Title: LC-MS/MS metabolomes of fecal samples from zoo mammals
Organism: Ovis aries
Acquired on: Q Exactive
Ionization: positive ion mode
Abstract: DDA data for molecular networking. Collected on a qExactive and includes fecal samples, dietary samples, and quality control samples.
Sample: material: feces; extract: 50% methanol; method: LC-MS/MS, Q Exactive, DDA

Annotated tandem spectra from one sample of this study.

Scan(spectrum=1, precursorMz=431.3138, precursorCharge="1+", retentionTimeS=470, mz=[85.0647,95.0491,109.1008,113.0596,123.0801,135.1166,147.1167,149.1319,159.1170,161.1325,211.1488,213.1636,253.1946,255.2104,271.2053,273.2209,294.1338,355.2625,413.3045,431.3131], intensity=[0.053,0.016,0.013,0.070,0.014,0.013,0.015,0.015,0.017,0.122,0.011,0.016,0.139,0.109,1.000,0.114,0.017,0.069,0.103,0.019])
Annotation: The ion is C27H43O4+. Likely class: Steroids and steroid derivatives.

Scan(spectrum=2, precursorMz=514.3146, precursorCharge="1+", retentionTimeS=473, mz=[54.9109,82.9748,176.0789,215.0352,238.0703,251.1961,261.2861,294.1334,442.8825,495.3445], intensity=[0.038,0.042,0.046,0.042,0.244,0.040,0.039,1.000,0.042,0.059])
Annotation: Unassigned.

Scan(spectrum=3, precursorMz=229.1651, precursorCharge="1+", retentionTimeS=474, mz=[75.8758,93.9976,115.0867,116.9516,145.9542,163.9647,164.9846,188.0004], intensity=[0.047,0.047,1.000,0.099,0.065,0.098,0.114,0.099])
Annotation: The ion is C10H21N4O2+.

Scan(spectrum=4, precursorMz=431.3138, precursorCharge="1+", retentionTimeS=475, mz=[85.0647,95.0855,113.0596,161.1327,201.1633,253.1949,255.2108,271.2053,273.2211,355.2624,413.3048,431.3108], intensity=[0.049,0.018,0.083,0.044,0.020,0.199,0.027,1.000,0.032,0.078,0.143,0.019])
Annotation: The ion is C27H43O4+.

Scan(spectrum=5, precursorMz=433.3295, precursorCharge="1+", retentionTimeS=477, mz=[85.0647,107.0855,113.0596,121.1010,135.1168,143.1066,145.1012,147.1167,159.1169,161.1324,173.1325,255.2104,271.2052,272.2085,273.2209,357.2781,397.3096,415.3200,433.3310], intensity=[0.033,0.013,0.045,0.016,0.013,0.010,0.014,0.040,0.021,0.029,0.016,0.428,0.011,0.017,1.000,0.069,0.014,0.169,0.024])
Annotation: The ion is C27H45O4+.

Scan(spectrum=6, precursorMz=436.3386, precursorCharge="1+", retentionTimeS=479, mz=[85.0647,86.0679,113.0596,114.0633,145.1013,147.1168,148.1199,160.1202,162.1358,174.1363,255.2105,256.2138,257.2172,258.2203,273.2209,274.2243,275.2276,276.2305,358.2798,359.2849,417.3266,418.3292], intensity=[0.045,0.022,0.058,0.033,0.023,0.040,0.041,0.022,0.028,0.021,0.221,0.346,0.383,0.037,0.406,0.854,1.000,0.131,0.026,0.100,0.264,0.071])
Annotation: No annotation.

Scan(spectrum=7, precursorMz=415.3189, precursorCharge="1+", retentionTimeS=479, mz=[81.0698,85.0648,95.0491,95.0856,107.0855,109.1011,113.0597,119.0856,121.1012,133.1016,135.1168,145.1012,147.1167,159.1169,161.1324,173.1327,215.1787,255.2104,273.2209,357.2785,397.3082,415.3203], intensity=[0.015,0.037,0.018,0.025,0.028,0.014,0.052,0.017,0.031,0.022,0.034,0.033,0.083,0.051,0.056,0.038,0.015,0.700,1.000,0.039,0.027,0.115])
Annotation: The ion is C27H43O3+.

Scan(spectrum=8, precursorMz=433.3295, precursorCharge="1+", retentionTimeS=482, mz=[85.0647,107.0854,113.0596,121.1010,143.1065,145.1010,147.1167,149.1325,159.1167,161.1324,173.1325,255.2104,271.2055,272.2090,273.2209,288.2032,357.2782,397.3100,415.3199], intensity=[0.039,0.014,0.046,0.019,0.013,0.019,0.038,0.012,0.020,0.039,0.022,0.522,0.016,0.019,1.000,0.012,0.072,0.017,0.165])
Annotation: The ion is C27H45O4+.

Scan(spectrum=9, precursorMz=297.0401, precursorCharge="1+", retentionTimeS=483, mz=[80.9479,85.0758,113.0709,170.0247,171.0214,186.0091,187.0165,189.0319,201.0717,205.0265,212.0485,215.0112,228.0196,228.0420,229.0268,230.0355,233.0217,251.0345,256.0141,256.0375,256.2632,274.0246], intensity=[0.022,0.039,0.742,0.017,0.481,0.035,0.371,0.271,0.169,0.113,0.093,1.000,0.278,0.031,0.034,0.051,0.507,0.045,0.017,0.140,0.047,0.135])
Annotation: No annotation.

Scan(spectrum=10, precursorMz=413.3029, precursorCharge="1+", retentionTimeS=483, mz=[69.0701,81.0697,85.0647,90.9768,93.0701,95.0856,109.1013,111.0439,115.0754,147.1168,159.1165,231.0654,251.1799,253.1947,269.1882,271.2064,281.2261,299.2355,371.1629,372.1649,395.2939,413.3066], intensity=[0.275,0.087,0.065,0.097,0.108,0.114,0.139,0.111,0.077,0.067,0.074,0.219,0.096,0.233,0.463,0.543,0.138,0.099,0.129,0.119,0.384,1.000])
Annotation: The ion is C27H41O3+.

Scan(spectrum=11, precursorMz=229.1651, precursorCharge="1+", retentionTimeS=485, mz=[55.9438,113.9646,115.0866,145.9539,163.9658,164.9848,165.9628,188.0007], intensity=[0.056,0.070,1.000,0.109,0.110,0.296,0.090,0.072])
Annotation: The ion is C10H21N4O2+.

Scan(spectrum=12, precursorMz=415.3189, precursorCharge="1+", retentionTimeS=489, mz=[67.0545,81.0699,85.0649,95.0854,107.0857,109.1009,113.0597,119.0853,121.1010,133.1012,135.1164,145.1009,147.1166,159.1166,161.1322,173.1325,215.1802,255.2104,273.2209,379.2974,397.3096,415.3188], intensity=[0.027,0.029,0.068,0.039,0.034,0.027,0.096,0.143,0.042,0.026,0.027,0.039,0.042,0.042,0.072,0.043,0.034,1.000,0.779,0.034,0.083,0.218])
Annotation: Peaks explained: 273.2209 C19H29O+, 255.2104 C19H27+, 119.0853 C9H11+. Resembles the [M+H]+ spectrum of Tigogenin (CC1CCC2(OC1)OC1CC3C4CCC5CC(O)CCC5(C)C4CCC3(C)C1C2C, m/z 417.3363); the precursor differs by -H2. Ion C27H43O3+, neutral C27H42O3. Treat the relationship as a lead only.

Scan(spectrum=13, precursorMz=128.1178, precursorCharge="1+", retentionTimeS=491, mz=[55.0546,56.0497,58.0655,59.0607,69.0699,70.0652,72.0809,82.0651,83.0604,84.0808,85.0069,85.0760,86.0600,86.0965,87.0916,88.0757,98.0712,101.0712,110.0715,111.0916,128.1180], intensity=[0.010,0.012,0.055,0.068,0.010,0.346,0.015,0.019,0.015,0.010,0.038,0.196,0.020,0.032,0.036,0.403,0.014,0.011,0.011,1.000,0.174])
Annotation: The ion is C6H14N3+.
Chance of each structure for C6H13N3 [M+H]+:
  2-(2-methyl-4,5-dihydroimidazol-1-yl)ethanamine, CC1=NCCN1CCN: 0.23
  (2-methyl-1,4,5,6-tetrahydropyrimidin-6-yl)methanamine, CC1=NCCC(CN)N1: 0.12
  not listed: 0.65

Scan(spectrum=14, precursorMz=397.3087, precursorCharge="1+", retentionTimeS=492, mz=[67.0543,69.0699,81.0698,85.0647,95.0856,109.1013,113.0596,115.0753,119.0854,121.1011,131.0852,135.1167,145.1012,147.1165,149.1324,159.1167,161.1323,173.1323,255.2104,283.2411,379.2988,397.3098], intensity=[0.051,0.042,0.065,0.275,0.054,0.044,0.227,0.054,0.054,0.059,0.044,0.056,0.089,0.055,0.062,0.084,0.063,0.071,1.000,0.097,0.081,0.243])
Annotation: The ion is C27H41O2+.

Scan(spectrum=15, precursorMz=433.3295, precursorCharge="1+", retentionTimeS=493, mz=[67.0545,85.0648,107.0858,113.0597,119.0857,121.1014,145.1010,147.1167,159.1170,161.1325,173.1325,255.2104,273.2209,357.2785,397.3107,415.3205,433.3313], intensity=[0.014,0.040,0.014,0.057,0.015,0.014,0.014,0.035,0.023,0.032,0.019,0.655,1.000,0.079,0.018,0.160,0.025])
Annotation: Peaks explained: 415.3205 C27H43O3+, 357.2785 C24H37O2+, 273.2209 C19H29O+, 255.2104 C19H27+. The ion is C27H45O4+.

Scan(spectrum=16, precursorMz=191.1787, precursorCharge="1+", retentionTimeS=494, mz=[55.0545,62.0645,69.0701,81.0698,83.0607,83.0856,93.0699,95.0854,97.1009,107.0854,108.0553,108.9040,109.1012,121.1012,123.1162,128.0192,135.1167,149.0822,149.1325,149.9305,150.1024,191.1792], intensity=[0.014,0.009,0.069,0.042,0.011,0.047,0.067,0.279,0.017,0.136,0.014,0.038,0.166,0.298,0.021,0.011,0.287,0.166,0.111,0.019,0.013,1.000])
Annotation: The ion is C14H23+.

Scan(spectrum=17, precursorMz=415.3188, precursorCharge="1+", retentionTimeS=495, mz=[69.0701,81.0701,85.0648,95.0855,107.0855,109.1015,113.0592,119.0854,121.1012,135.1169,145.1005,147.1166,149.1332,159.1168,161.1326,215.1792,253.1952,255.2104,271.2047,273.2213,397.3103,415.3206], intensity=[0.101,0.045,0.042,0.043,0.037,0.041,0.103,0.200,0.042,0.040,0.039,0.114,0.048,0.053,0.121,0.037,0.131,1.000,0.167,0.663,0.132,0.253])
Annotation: Main product ions: 273.2213 C19H29O+, 271.2047 C19H27O+, 255.2104 C19H27+, 119.0854 C9H11+. The ion is C27H43O3+.

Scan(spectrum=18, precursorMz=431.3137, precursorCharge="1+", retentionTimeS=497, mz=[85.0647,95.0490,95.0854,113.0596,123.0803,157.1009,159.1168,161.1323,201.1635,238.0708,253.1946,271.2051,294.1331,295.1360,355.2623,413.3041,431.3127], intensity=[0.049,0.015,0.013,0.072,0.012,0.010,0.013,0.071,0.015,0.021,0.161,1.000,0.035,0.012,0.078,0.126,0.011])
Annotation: Peaks explained: 271.2051 C19H27O+, 253.1946 C19H25+. The ion is C27H43O4+. Likely class: Steroids and steroid derivatives.

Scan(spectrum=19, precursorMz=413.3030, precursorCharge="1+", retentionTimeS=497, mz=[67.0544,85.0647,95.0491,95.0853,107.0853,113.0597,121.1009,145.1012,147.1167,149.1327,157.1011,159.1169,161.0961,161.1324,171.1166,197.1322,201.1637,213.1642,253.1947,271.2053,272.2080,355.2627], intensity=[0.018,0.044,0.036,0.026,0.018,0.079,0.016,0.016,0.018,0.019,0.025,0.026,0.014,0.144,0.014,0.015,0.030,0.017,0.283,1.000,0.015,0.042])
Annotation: Fragment formulas: 355.2627 C24H35O2+, 271.2053 C19H27O+, 253.1947 C19H25+, 161.1324 C12H17+, 113.0597 C6H9O2+, 85.0647 C5H9O+. The ion is C27H41O3+.

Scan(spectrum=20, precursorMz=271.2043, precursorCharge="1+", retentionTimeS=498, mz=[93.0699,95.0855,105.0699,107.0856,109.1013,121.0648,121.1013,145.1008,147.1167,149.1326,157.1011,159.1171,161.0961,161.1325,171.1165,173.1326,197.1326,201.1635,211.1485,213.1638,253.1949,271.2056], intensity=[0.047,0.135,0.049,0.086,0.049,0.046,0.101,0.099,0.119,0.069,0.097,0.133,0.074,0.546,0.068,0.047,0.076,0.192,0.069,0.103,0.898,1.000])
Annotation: The ion is C19H27O+. Possibly an in-source product of 17.

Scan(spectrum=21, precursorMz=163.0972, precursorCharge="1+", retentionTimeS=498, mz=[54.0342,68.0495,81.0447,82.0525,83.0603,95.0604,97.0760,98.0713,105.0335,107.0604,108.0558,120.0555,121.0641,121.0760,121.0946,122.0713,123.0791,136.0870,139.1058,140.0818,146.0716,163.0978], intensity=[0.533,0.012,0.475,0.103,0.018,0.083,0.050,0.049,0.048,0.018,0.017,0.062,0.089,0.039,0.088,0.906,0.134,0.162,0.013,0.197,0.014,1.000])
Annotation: The ion is C8H11N4+.

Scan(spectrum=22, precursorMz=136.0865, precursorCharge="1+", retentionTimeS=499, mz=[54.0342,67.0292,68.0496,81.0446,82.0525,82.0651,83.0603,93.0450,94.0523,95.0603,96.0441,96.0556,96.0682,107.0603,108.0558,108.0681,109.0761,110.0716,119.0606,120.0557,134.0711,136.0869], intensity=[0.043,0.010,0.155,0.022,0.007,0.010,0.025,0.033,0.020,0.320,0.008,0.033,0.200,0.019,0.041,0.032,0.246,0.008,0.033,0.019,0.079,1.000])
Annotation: The ion is C7H10N3+.

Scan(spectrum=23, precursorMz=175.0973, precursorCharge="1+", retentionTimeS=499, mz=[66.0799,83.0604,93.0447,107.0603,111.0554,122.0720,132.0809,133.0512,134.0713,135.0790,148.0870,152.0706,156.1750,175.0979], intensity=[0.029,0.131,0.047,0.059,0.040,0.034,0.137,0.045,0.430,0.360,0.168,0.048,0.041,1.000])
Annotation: The ion is C9H11N4+.

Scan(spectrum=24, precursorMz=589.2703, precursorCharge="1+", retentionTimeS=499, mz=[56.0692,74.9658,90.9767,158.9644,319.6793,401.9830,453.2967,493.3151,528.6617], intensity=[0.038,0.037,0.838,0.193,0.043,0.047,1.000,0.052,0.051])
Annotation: No confident match or formula.

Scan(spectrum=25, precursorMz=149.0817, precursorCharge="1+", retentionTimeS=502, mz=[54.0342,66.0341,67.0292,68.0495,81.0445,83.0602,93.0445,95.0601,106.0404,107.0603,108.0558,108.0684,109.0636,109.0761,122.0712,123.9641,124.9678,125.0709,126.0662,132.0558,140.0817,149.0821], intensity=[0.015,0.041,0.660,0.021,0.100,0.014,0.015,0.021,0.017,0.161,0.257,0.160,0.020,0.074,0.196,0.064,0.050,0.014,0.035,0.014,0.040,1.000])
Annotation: The ion is C7H9N4+.
